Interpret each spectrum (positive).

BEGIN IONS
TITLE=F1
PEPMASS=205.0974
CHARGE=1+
95.0493 3
99.0444 3
118.0653 9 C8H8N+ (loss of C3H5NO2)
132.0810 4 C9H10N+ (loss of C2H3NO2)
144.0811 12 C10H10N+ (loss of CH3NO2)
146.0603 74 C9H8NO+ (loss of C2H5NO)
159.0920 6 C10H11N2+ (loss of CH2O2)
170.0603 4 C11H8NO+ (loss of H2O + NH3)
188.0709 100 C11H10NO2+ (loss of NH3)
205.0976 39 C11H13N2O2+ precursor
END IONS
[M+H]+ of Tryptophan (C11H12N2O2); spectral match. NC(Cc1c[nH]c2ccccc12)C(=O)O The isomer O=C(O)CNCc1c[nH]c2ccccc12 fits about as well. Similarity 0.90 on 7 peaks. Retention 2.5 min.

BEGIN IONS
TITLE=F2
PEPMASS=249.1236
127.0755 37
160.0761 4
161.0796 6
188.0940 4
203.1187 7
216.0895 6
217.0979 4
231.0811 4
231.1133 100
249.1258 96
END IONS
No confident match or formula. Retention 2.6 min.

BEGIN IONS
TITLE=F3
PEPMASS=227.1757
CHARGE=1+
83.0858 4
100.1122 100 C6H14N+
114.0915 5 C6H12NO+
117.1388 2
139.0867 2
166.0500 2
209.1652 31 C12H21N2O+ (loss of H2O)
210.1123 1
227.1757 45 C12H23N2O2+ precursor
END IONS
Composition C12H23N2O2+; not identified further. Retention 2.6 min.

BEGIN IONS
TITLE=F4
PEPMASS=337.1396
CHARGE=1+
161.0460 6
277.1185 10 C14H17N2O4+ (loss of C2H4O2)
287.1036 6 C15H15N2O4+ (loss of CH6O2)
291.1351 8 C15H19N2O4+ (loss of CH2O2)
301.1178 6 C16H17N2O4+ (loss of 2 H2O)
305.1136 17 C15H17N2O5+ (loss of CH4O)
319.1293 30 C16H19N2O5+ (loss of H2O)
319.1664 7
320.1166 8
337.1399 100 C16H21N2O6+ precursor
END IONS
Composition C16H21N2O6+; not identified further. Retention 2.7 min.

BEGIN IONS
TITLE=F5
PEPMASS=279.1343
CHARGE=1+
111.0443 18 C6H7O2+
147.0919 21 C9H11N2+
149.0236 12 C8H5O3+
219.0651 20 C12H11O4+ (loss of C2H8N2)
221.0449 9
233.1299 6
247.1083 21 C13H15N2O3+ (loss of CH4O)
261.1223 21
262.1065 7
279.1333 100 C14H19N2O4+ precursor
END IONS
Composition C14H19N2O4+; not identified further. Retention 2.9 min.

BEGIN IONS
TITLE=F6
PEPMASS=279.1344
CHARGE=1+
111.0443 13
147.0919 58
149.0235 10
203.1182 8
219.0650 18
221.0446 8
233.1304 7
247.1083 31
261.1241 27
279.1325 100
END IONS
Not annotated. Retention 3.0 min.

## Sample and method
Source given for the study: Ocean Environmental Samples
Mass spectrometer: Q Exactive
Method: Q Exactive
Setting: ocean, CCE P2107 cruise
Title: 220420 CCEP2107JA EnvMetabOrbi
